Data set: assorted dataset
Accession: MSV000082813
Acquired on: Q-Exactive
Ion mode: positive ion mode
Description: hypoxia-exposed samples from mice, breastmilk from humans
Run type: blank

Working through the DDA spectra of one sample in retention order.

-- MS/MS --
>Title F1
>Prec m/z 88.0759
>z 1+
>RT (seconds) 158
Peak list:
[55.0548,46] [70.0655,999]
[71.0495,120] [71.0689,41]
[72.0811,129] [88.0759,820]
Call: The ion is C4H10NO+. (p = 1.00).
Peak assignments: 70.0655 C4H8N+ | 71.0495 C4H7O+ | 88.0759 C4H10NO+ (precursor)

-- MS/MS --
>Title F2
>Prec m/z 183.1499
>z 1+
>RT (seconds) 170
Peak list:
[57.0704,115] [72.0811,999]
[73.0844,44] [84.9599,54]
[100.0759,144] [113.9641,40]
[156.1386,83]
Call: The ion is C10H19N2O+. (p = 1.00).
Peak assignments: 57.0704 C4H9+ | 72.0811 C4H10N+ | 100.0759 C5H10NO+ | 156.1386 C9H18NO+

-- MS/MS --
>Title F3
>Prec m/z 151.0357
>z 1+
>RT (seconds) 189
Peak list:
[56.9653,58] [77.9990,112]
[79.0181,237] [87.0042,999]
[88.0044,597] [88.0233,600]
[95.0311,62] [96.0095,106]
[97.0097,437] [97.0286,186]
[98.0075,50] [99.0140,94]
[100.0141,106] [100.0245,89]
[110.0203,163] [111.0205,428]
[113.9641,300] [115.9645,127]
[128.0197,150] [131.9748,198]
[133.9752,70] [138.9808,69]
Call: No confident match or formula.

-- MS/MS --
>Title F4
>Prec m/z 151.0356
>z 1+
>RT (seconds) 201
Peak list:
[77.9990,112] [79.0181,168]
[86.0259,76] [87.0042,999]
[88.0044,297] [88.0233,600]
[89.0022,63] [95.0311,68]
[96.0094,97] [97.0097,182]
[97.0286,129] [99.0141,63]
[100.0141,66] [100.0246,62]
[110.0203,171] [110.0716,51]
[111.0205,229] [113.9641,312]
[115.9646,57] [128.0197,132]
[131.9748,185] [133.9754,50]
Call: No annotation.

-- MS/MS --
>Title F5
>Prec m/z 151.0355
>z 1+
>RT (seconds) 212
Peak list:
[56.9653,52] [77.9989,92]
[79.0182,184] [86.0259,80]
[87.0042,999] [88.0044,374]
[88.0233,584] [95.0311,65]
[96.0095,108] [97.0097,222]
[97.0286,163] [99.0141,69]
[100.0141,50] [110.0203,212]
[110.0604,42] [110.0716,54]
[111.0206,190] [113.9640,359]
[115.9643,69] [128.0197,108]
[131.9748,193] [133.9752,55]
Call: Not annotated.

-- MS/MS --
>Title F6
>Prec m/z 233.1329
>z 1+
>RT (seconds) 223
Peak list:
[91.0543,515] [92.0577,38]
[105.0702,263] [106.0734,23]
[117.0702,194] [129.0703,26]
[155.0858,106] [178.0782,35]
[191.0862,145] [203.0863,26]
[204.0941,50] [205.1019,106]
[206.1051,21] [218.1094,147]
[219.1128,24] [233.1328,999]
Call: The ion is C18H17+. (p = 1.00).
Peak assignments: 91.0543 C7H7+ | 105.0702 C8H9+ | 117.0702 C9H9+ | 129.0703 C10H9+ | 155.0858 C12H11+ | 191.0862 C15H11+ | 203.0863 C16H11+ | 205.1019 C16H13+ | 218.1094 C17H14+• | 233.1328 C18H17+ (precursor)

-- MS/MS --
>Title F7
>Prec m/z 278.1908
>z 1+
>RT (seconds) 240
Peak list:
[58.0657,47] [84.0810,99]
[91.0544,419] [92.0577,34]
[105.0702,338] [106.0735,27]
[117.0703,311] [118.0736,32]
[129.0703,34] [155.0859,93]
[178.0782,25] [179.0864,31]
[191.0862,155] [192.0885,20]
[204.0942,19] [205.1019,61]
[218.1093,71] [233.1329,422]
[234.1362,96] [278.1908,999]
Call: Amitriptyline, C20H23N, [M+H]+, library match (level 2). SMILES CN(C)CCC=C1c2ccccc2CCc2ccccc21. Class: Benzenoids / Dibenzocycloheptenes.
Peak assignments: 58.0657 C3H8N+ dimethyliminium | 84.0810 C5H10N+ | 91.0544 C7H7+ benzyl/tropylium | 105.0702 C8H9+ | 117.0703 C9H9+ | 129.0703 C10H9+ | 155.0859 C12H11+ | 179.0864 C14H11+ | 191.0862 C15H11+ | 205.1019 C16H13+ from *C=C1c2ccccc2CCc2ccccc21 | 218.1093 C17H14+• | 233.1329 C18H17+ | 278.1908 C20H24N+ (precursor)

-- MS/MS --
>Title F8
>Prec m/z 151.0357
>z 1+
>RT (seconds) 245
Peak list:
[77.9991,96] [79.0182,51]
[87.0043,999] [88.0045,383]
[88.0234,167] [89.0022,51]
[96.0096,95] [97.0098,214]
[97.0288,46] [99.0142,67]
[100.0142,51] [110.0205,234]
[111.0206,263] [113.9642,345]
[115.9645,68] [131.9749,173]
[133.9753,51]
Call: Unassigned.

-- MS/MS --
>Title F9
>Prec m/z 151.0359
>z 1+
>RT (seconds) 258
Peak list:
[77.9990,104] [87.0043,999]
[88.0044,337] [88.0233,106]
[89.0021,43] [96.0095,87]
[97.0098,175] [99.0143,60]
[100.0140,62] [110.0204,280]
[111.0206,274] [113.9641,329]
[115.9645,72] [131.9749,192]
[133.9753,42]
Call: No annotation.

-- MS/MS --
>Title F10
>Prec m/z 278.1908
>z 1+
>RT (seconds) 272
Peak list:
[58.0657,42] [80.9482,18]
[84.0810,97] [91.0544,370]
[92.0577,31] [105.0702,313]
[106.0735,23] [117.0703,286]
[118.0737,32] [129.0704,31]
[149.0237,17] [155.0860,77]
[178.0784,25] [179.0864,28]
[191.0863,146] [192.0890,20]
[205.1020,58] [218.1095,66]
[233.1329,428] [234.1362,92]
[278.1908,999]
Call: The ion is C20H24N+. Likely class: Dibenzocycloheptenes. (p = 1.00).
Peak assignments: 58.0657 C3H8N+ | 84.0810 C5H10N+ | 91.0544 C7H7+ | 105.0702 C8H9+ | 117.0703 C9H9+ | 129.0704 C10H9+ | 155.0860 C12H11+ | 179.0864 C14H11+ | 191.0863 C15H11+ | 205.1020 C16H13+ | 218.1095 C17H14+• | 233.1329 C18H17+ | 278.1908 C20H24N+ (precursor)

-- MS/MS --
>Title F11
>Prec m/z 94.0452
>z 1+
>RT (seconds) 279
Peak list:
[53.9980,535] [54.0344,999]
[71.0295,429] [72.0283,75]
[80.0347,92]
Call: No confident match or formula.

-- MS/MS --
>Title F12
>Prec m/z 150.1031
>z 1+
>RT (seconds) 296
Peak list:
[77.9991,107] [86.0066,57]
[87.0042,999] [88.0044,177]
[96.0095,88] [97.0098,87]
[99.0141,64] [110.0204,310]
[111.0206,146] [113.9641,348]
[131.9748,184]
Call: Unassigned.

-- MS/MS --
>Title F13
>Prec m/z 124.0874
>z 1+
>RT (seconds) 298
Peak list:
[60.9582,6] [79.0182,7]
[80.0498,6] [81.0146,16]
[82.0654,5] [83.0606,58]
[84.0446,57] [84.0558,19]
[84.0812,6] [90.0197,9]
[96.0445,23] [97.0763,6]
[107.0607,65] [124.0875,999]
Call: The ion is C6H10N3+. Likely class: Diazines. (p = 1.00).
Peak assignments: 80.0498 C5H6N+ | 82.0654 C5H8N+ | 83.0606 C4H7N2+ | 84.0558 C3H6N3+ | 84.0812 C5H10N+ | 97.0763 C5H9N2+ | 107.0607 C6H7N2+ | 124.0875 C6H10N3+ (precursor)

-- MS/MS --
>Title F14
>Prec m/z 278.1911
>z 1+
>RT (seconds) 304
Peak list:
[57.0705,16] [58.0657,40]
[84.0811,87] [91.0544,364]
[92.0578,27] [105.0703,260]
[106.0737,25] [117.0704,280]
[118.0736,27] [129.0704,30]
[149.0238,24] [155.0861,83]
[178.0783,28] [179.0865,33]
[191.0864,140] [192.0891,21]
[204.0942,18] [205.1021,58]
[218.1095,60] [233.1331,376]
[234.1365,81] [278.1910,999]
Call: Amitriptyline, C20H23N, [M+H]+, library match (level 2). SMILES CN(C)CCC=C1c2ccccc2CCc2ccccc21 Isomers are not excluded. Compound class: Benzenoids / Dibenzocycloheptenes.
Peak assignments: 58.0657 C3H8N+ dimethyliminium | 84.0811 C5H10N+ | 91.0544 C7H7+ benzyl/tropylium | 105.0703 C8H9+ | 117.0704 C9H9+ | 129.0704 C10H9+ | 155.0861 C12H11+ | 179.0865 C14H11+ | 191.0864 C15H11+ | 205.1021 C16H13+ from *C=C1c2ccccc2CCc2ccccc21 | 218.1095 C17H14+• | 233.1331 C18H17+ | 278.1910 C20H24N+ (precursor)

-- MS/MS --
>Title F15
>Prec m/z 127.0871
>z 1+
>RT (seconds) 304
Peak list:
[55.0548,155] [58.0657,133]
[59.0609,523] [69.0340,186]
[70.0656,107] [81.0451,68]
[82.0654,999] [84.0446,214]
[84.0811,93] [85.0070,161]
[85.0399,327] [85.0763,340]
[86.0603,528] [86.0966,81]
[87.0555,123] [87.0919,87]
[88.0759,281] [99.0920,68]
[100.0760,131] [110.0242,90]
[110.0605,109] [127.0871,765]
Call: The ion is C6H11N2O+. (p = 0.99).
Peak assignments: 55.0548 C4H7+ | 58.0657 C3H8N+ | 59.0609 C2H7N2+ | 69.0340 C4H5O+ | 70.0656 C4H8N+ | 81.0451 C4H5N2+ | 82.0654 C5H8N+ | 84.0446 C4H6NO+ | 84.0811 C5H10N+ | 85.0399 C3H5N2O+ | 85.0763 C4H9N2+ | 86.0603 C4H8NO+ | 87.0555 C3H7N2O+ | 88.0759 C4H10NO+ | 99.0920 C5H11N2+ | 100.0760 C5H10NO+ | 110.0605 C6H8NO+ | 127.0871 C6H11N2O+ (precursor)

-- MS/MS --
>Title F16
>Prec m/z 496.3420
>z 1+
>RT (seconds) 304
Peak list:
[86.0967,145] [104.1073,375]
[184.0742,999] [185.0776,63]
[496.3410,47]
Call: Lipid: LPC 16:0 (C24H50NO7P, [M+H]+).
Peak assignments: 86.0967 C5H12N+ | 104.1073 C5H14NO+ | 184.0742 C5H15NO4P+ | 496.3410 C24H51NO7P+ (precursor)

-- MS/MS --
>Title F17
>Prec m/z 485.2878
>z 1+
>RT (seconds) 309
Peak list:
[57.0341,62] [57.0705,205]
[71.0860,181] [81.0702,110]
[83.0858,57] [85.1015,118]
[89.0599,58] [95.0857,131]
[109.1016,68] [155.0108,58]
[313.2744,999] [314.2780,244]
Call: Tentative: LPG 16:0 (C22H45O9P, [M+H]+). The spectrum gives chain length, not branching or attachment site.
Peak assignments: 109.1016 C8H13+ | 155.0108 C3H8O5P+ | 313.2744 C19H37O3+

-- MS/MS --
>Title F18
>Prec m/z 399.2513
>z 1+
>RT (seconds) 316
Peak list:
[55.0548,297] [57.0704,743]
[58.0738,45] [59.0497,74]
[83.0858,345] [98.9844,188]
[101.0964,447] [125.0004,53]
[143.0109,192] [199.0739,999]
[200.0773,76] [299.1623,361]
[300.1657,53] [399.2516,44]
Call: [M+H]+ of C18H39O7P: Tri(butoxyethyl)phosphate, CCCCOCCOP(=O)(OCCOCCCC)OCCOCCCC. (p = 0.97).
Candidates for C18H39O7P [M+H]+, with the chance of each: Tri(butoxyethyl)phosphate, CCCCOCCOP(=O)(OCCOCCCC)OCCOCCCC, p=0.97 | something else, p=0.03
Peak assignments: 55.0548 C4H7+ | 57.0704 C4H9+ from *CCCC | 59.0497 C3H7O+ | 83.0858 C6H11+ | 98.9844 H4O4P+ | 101.0964 C6H13O+ from *CCOCCCC | 125.0004 C2H6O4P+ | 143.0109 C2H8O5P+ | 199.0739 C6H16O5P+ | 299.1623 C12H28O6P+ from *OP(=O)(OCCOCCCC)OCCOCCCC | 399.2516 C18H40O7P+ (precursor)

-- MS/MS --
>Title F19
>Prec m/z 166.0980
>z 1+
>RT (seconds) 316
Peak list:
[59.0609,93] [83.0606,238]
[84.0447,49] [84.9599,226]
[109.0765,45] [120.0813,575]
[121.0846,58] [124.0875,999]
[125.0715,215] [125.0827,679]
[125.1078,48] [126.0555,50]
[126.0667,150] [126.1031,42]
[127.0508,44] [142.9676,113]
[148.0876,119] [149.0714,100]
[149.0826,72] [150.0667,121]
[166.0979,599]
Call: The ion is C8H12N3O+. (p = 0.96).
Peak assignments: 59.0609 C2H7N2+ | 83.0606 C4H7N2+ | 84.0447 C4H6NO+ | 109.0765 C6H9N2+ | 124.0875 C6H10N3+ | 125.0715 C6H9N2O+ | 126.0667 C5H8N3O+ | 148.0876 C8H10N3+ | 149.0714 C8H9N2O+ | 150.0667 C7H8N3O+ | 166.0979 C8H12N3O+ (precursor)

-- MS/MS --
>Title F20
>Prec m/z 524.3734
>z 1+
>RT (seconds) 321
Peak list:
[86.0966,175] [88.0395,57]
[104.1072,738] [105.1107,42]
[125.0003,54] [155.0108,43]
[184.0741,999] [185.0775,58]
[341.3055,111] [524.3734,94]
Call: Lipid: LPC 18:0 (C26H54NO7P, [M+H]+).
Peak assignments: 86.0966 C5H12N+ | 88.0395 C3H6NO2+ | 104.1072 C5H14NO+ | 125.0003 C2H6O4P+ | 155.0108 C3H8O5P+ | 184.0741 C5H15NO4P+ | 341.3055 C21H41O3+ | 524.3734 C26H55NO7P+ (precursor)

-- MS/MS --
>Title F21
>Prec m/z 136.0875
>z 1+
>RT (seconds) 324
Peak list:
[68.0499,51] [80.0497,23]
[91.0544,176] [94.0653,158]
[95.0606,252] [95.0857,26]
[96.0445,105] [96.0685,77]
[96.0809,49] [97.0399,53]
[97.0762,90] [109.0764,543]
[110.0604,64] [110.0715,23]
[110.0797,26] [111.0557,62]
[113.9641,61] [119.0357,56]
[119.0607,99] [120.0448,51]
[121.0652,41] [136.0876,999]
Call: The ion is C7H10N3+. (p = 0.99).
Peak assignments: 68.0499 C4H6N+ | 80.0497 C5H6N+ | 94.0653 C6H8N+ | 95.0606 C5H7N2+ | 96.0809 C6H10N+ | 97.0762 C5H9N2+ | 109.0764 C6H9N2+ | 110.0715 C5H8N3+ | 119.0607 C7H7N2+ | 136.0876 C7H10N3+ (precursor)

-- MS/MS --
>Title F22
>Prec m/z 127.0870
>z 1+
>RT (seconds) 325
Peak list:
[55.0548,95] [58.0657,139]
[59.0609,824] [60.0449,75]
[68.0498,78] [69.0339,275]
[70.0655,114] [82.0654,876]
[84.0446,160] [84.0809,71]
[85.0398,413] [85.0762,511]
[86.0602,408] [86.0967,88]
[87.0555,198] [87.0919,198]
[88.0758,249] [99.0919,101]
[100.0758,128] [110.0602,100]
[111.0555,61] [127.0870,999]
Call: The ion is C6H11N2O+. (p = 0.99).
Peak assignments: 55.0548 C4H7+ | 58.0657 C3H8N+ | 59.0609 C2H7N2+ | 60.0449 C2H6NO+ | 68.0498 C4H6N+ | 69.0339 C4H5O+ | 70.0655 C4H8N+ | 82.0654 C5H8N+ | 84.0446 C4H6NO+ | 84.0809 C5H10N+ | 85.0398 C3H5N2O+ | 85.0762 C4H9N2+ | 86.0602 C4H8NO+ | 87.0555 C3H7N2O+ | 88.0758 C4H10NO+ | 99.0919 C5H11N2+ | 100.0758 C5H10NO+ | 110.0602 C6H8NO+ | 111.0555 C5H7N2O+ | 127.0870 C6H11N2O+ (precursor)

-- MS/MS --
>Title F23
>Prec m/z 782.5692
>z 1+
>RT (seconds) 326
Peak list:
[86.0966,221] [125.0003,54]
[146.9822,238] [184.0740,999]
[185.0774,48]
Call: The ion is C42H82NNaO8P+. (p = 0.95).
Peak assignments: 86.0966 C5H12N+ | 146.9822 C2H5NaO4P+

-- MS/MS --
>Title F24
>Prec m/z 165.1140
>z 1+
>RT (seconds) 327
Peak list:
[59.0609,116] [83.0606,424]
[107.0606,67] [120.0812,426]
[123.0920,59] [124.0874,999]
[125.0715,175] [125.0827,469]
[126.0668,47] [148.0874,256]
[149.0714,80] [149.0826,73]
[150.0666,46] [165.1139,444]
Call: The ion is C8H13N4+. (p = 1.00).
Peak assignments: 59.0609 C2H7N2+ | 83.0606 C4H7N2+ | 107.0606 C6H7N2+ | 123.0920 C7H11N2+ | 124.0874 C6H10N3+ | 125.0827 C5H9N4+ | 148.0874 C8H10N3+ | 149.0826 C7H9N4+ | 165.1139 C8H13N4+ (precursor)

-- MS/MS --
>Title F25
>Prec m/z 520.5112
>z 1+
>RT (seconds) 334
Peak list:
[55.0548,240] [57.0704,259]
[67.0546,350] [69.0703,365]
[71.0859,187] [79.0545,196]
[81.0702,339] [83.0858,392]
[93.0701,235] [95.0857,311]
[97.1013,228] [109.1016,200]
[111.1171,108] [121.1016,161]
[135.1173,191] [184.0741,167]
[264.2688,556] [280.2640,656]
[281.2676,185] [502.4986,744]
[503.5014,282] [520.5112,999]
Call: [M+H-H2O]+ of Cer 18:1;O2/16:0, C34H67NO3 (rule-based lipid annotation).
Peak assignments: 55.0548 C4H7+ | 57.0704 C4H9+ | 67.0546 C5H7+ | 69.0703 C5H9+ | 71.0859 C5H11+ | 79.0545 C6H7+ | 81.0702 C6H9+ | 83.0858 C6H11+ | 93.0701 C7H9+ | 95.0857 C7H11+ | 97.1013 C7H13+ | 109.1016 C8H13+ | 111.1171 C8H15+ | 121.1016 C9H13+ | 135.1173 C10H15+ | 264.2688 C18H34N+ | 280.2640 C18H34NO+ | 502.4986 C34H64NO+ | 520.5112 C34H66NO2+ (precursor)
